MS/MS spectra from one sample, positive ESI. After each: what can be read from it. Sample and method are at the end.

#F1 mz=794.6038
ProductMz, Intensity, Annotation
794.6035, 16, C46H85NO7P+ (precursor)
792.5757, 3, 
784.5810, 1, 
731.5372, 2, 
617.4643, 2, 
600.1287, 1, 
485.3058, 2, 
437.1847, 2, 
325.1797, 1, 
279.2712, 1, 
277.1933, 1, 
233.1529, 2, 
186.0752, 1, 
185.0722, 4, 
185.0392, 1, 
184.0732, 100, C5H15NO4P+
168.0918, 2, 
155.0838, 2, 
136.0748, 1, 
132.0787, 1, 
124.9984, 6, 
86.0959, 2, 
Result: ether phosphatidylcholine; PC O-38:5; C46H84NO7P; [M+H]+. Retention 561 s.

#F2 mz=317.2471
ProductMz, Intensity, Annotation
317.2465, 100, C21H33O2+ (precursor)
285.2199, 41, C20H29O+ loss of CH4O
267.2096, 25, C20H27+ loss of CH6O2
233.1548, 9, 
201.1624, 11, C15H21+
201.1262, 14, C14H17O+
197.1306, 11, 
183.1139, 17, 
175.1501, 13, 
159.1162, 10, C12H15+
145.0995, 14, 
133.1021, 9, 
131.0860, 24, C10H11+
129.0697, 14, C10H9+
119.0847, 20, C9H11+
117.0690, 10, C9H9+
107.0871, 8, 
105.0698, 24, C8H9+
95.0839, 11, 
93.0686, 7, 
91.0542, 8, C7H7+
81.0696, 8, C6H9+
Result: The ion is C21H33O2+. Retention 565 s.

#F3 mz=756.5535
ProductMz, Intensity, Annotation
756.5555, 23, C42H79NO8P+ (precursor)
419.3075, 1, 
185.0768, 7, 
184.0728, 100, C5H15NO4P+
124.9984, 8, 
104.1045, 2, 
86.0960, 2, 
Result: Lipid: PC 34:3 (C42H78NO8P, [M+H]+). Retention 568 s.

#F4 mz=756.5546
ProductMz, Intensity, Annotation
756.5562, 25, C42H79NO8P+ (precursor)
752.5810, 1, 
186.0789, 1, 
185.0765, 4, 
184.0728, 100, C5H15NO4P+
166.0667, 1, 
124.9986, 7, C2H6O4P+
86.0954, 2, 
Result: Level 3: PC 34:3 | C42H78NO8P | [M+H]+. Retention 569 s.

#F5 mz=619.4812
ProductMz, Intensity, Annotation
619.4810, 13, C33H68N2O6P+ (precursor)
540.0035, 1, 
352.9454, 1, 
187.9444, 1, 
185.0759, 6, 
184.0728, 100, C5H15NO4P+
124.9995, 9, C2H6O4P+
86.0950, 2, 
Result: Level 3: SM 28:1;O2 | C33H67N2O6P | [M+H]+. Retention 576 s.

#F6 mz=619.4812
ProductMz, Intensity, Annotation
619.4800, 13, C33H68N2O6P+ (precursor)
540.0010, 2, 
477.9927, 1, 
186.0771, 2, 
185.0758, 10, 
184.0727, 100, C5H15NO4P+
124.9989, 6, C2H6O4P+
86.0954, 2, 
Result: SM 28:1;O2, C33H67N2O6P, [M+H]+; sphingomyelin by its class-specific fragments. Retention 577 s.

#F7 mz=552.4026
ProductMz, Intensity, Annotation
552.4051, 100, C28H59NO7P+ (precursor)
550.3664, 3, 
535.4034, 4, 
534.3940, 4, 
510.2828, 7, 
509.2797, 19, 
509.2259, 3, 
489.3025, 7, 
434.2330, 3, 
433.2460, 5, 
377.1735, 6, 
376.1754, 4, 
345.2794, 2, 
340.3222, 3, 
320.1218, 3, 
284.2597, 3, 
185.0762, 5, 
184.0728, 67, C5H15NO4P+
124.9986, 10, C2H6O4P+
123.1164, 3, C9H15+
104.1065, 32, C5H14NO+
86.0962, 5, C5H12N+
Result: Level 3: LPC 20:0 | C28H58NO7P | [M+H]+. Retention 578 s.

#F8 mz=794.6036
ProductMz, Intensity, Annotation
794.6048, 16, C46H85NO7P+ (precursor)
792.5833, 2, 
792.5339, 1, 
790.5947, 2, 
655.9509, 1, 
513.3592, 2, 
489.3450, 1, 
461.2668, 1, 
431.2206, 2, 
338.1976, 1, 
295.0070, 1, 
286.0191, 1, 
275.0318, 1, 
230.1399, 1, 
185.0723, 5, 
184.0722, 100, C5H15NO4P+
181.0203, 1, 
166.0590, 3, 
124.9993, 5, C2H6O4P+
104.1092, 2, 
86.0980, 2, 
85.0267, 1, 
Result: [M+H]+ of PC O-38:5, C46H84NO7P (rule-based lipid annotation). Only the total of carbons and double bonds is known. Retention 580 s.

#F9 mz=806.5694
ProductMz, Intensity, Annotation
806.5665, 19, C46H81NO8P+ (precursor)
804.5547, 5, 
804.4802, 2, 
803.6661, 2, 
803.5358, 1, 
802.5164, 2, 
774.4490, 2, 
621.4774, 1, 
564.5978, 2, 
531.2611, 1, 
509.2804, 2, 
478.3388, 1, 
379.2298, 1, 
303.2318, 1, 
186.0827, 1, 
185.0777, 4, 
184.0730, 100, C5H15NO4P+
184.0397, 1, 
166.0619, 2, 
146.9816, 2, 
124.9988, 6, C2H6O4P+
86.0957, 4, C5H12N+
Result: PC 38:6, C46H80NO8P, [M+H]+; phosphatidylcholine by its class-specific fragments. Sum composition; the individual chains are not resolved. Retention 581 s.

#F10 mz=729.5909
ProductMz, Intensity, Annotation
729.5899, 22, C41H82N2O6P+ (precursor)
186.0791, 1, 
185.0779, 5, 
184.0731, 100, C5H15NO4P+
124.9989, 4, 
86.0961, 2, 
Result: [M+H]+ of SM 36:2;O2, C41H81N2O6P (rule-based lipid annotation). Retention 584 s.

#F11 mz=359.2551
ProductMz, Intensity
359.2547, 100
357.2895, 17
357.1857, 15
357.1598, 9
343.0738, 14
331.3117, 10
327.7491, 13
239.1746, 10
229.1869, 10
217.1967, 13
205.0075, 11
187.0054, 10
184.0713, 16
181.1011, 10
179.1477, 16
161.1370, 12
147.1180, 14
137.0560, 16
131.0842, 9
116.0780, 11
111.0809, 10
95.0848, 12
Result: Not annotated. Retention 586 s.

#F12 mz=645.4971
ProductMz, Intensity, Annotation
645.4946, 21, C35H70N2O6P+ (precursor)
643.4125, 3, 
642.5244, 2, 
628.4712, 2, 
454.3566, 2, 
442.2853, 4, 
367.2082, 6, 
347.2271, 3, 
335.2212, 3, 
310.0863, 2, 
295.1110, 2, 
238.1679, 2, 
227.1662, 3, 
223.2623, 3, 
186.0774, 7, 
185.0742, 4, 
184.0736, 100, C5H15NO4P+
182.0887, 2, 
140.0672, 3, 
124.9999, 13, C2H6O4P+
121.1053, 3, 
86.0961, 4, C5H12N+
Result: SM 30:2;O2, C35H69N2O6P, [M+H]+; sphingomyelin by its class-specific fragments. Retention 591 s.

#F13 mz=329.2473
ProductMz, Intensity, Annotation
329.2476, 100, C22H33O2+ (precursor)
311.2351, 10, C22H31O+ loss of H2O
273.1855, 4, 
215.1789, 6, C16H23+
207.1357, 6, 
201.1628, 10, C15H21+
175.1481, 9, C13H19+
173.1321, 4, C13H17+
163.1488, 5, 
161.1336, 9, 
149.1310, 5, 
147.1149, 5, 
145.0993, 5, 
135.1161, 4, C10H15+
131.0843, 11, C10H11+
121.0999, 6, C9H13+
119.0846, 7, C9H11+
105.0676, 5, 
95.0875, 4, 
93.0693, 6, C7H9+
91.0527, 6, 
81.0709, 9, 
Result: The ion is C22H33O2+. Retention 593 s.

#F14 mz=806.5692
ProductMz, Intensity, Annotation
806.5690, 29, C46H81NO8P+ (precursor)
804.5471, 6, 
621.4868, 1, 
599.5052, 1, 
186.0775, 1, 
185.0754, 6, 
184.0727, 100, C5H15NO4P+
146.9821, 3, 
124.9993, 7, C2H6O4P+
86.0971, 3, 
Result: Ion C46H81NO8P+, likely [M+H]+ of C46H80NO8P; structure open. Retention 597 s.

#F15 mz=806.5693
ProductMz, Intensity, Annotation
806.5692, 43, C46H81NO8P+ (precursor)
804.5518, 6, 
621.4849, 1, 
186.0777, 1, 
185.0766, 4, 
184.0729, 100, C5H15NO4P+
146.9806, 2, 
124.9993, 7, C2H6O4P+
86.0954, 2, 
Result: Ion C46H81NO8P+, likely [M+H]+ of C46H80NO8P; structure open. Class: Glycerophospholipids. Retention 601 s.

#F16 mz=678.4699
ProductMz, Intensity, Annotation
678.4724, 27, C35H69NO9P+ (precursor)
676.5952, 1, 
676.5452, 1, 
639.4720, 1, 
617.4704, 1, 
530.7372, 1, 
478.3100, 1, 
384.2707, 1, 
362.7575, 1, 
355.2410, 1, 
337.1997, 1, 
315.0886, 1, 
281.1873, 1, 
230.0228, 1, 
197.0784, 2, 
185.0748, 8, 
184.0736, 100, C5H15NO4P+
172.0152, 1, 
126.0040, 1, 
124.9982, 8, 
104.1052, 1, 
86.0956, 3, 
Result: The ion is C35H69NO9P+. Retention 608 s.

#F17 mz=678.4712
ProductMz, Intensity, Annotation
678.4717, 26, C35H69NO9P+ (precursor)
676.5625, 1, 
675.4794, 1, 
549.3285, 1, 
536.3870, 1, 
478.3376, 2, 
412.3660, 1, 
372.2667, 1, 
362.2568, 1, 
337.1930, 1, 
269.1338, 1, 
267.1412, 1, 
241.1087, 1, 
227.0968, 1, 
185.0755, 5, 
184.0736, 100, C5H15NO4P+
140.0792, 2, 
124.9990, 7, C2H6O4P+
86.0950, 4, 
Result: The ion is C35H69NO9P+. Class: Glycerophospholipids. Retention 610 s.

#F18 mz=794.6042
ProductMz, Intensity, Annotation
794.6009, 21, C46H85NO7P+ (precursor)
792.5721, 1, 
790.5884, 1, 
780.5560, 1, 
774.5600, 1, 
185.0755, 5, 
184.0728, 100, C5H15NO4P+
124.9978, 3, 
86.0965, 4, 
Result: [M+H]+ of PC O-38:5, C46H84NO7P (rule-based lipid annotation). Retention 612 s.

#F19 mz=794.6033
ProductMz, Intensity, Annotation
794.6030, 28, C46H85NO7P+ (precursor)
792.5771, 2, 
791.5787, 2, 
790.5677, 2, 
780.5546, 1, 
773.5571, 1, 
760.4758, 1, 
756.5479, 1, 
652.5383, 2, 
651.5241, 2, 
619.4803, 2, 
186.0787, 2, 
185.0761, 7, 
184.0729, 100, C5H15NO4P+
124.9985, 7, C2H6O4P+
86.0959, 3, 
Result: Level 3: PC O-38:5 | C46H84NO7P | [M+H]+. Only the total of carbons and double bonds is known. Retention 615 s.

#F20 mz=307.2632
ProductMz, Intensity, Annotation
307.2629, 100, C20H35O2+ (precursor)
290.2586, 8, 
289.2497, 17, 
251.2037, 26, 
248.2421, 8, 
223.1717, 10, 
209.1501, 20, 
195.1380, 12, C12H19O2+
187.1461, 10, 
167.1084, 9, 
165.1594, 8, 
150.1252, 7, 
149.0925, 9, 
137.1317, 19, C10H17+
111.1189, 14, 
109.1005, 60, C8H13+
97.1021, 11, 
96.0902, 10, 
95.0855, 94, C7H11+
87.0410, 8, 
83.0847, 15, C6H11+
81.0700, 63, C6H9+
Result: The ion is C20H35O2+. Retention 623 s.

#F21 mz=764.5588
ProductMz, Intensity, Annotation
764.5602, 10, C44H79NO7P+ (precursor)
760.5757, 3, 
186.0781, 2, 
185.0768, 5, 
184.0727, 100, C5H15NO4P+
124.9987, 7, C2H6O4P+
104.1079, 2, 
86.0952, 2, 
Result: Lipid: PC O-36:6 (C44H78NO7P, [M+H]+). Retention 625 s.

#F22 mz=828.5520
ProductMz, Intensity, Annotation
828.5517, 100, C46H80NNaO8P+ (precursor)
771.4832, 2, 
770.4808, 4, 
769.4759, 14, C43H71NaO8P+ loss of C3H9N
647.4950, 4, 
646.4875, 18, 
645.4856, 39, 
624.5054, 5, 
623.5038, 9, 
514.2420, 1, 
513.2373, 4, C27H39NaO6P+
441.2399, 2, 
239.2379, 1, 
185.0762, 3, 
184.0728, 56, 
164.9926, 2, 
146.9814, 43, C2H5NaO4P+
131.0836, 1, 
124.9989, 6, 
119.0862, 2, 
95.0850, 1, 
86.0959, 11, C5H12N+
Result: The ion is C46H80NNaO8P+. Class: Glycerophospholipids. Retention 630 s.

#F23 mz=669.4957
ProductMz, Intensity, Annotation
669.4947, 100, C35H71N2NaO6P+ (precursor)
667.4058, 1, 
650.4848, 1, 
631.5195, 2, 
612.4135, 2, 
611.4249, 11, 
610.4236, 20, 
488.4459, 2, C32H58NO2+
487.4310, 17, 
486.4272, 37, C30H57NNaO2+
446.4310, 3, C28H57NNaO+
430.0493, 1, 
295.2309, 1, 
252.2333, 2, 
231.0166, 1, 
185.0756, 2, 
184.0733, 11, 
173.1323, 2, C13H17+
173.0077, 2, 
157.0169, 2, 
146.9808, 10, C2H5NaO4P+
86.0961, 10, C5H12N+
Result: Ion C35H71N2NaO6P+, likely [M+Na]+ of C35H71N2O6P; structure open. Class: Sphingolipids. Retention 631 s.

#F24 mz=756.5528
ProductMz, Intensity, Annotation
756.5561, 18, C42H79NO8P+ (precursor)
186.0815, 1, 
185.0763, 5, 
184.0730, 100, C5H15NO4P+
124.9988, 9, C2H6O4P+
86.0961, 4, 
Result: phosphatidylcholine; PC 34:3; C42H78NO8P; [M+H]+. Retention 633 s.

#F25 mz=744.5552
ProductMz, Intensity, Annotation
744.5509, 13, C41H79NO8P+ (precursor)
742.5707, 4, 
741.4503, 1, 
729.5220, 3, 
728.5182, 11, C40H75NO8P+ loss of CH4
185.0767, 8, 
184.0731, 100, C5H15NO4P+
166.0634, 2, 
124.9995, 9, C2H6O4P+
104.1088, 1, 
86.0954, 4, C5H12N+
Result: The ion is C41H79NO8P+. Class: Glycerophospholipids. Retention 636 s.

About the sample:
Organism or sample type: Homo sapiens
Mass spectrometer: maXis 4G
Study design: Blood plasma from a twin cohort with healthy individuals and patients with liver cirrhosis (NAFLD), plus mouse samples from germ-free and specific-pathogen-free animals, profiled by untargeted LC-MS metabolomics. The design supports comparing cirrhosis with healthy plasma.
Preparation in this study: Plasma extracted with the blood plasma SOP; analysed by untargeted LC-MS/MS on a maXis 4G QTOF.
Material: blood plasma
Clinical group: healthy
Title: Nobel twin study blood plasma
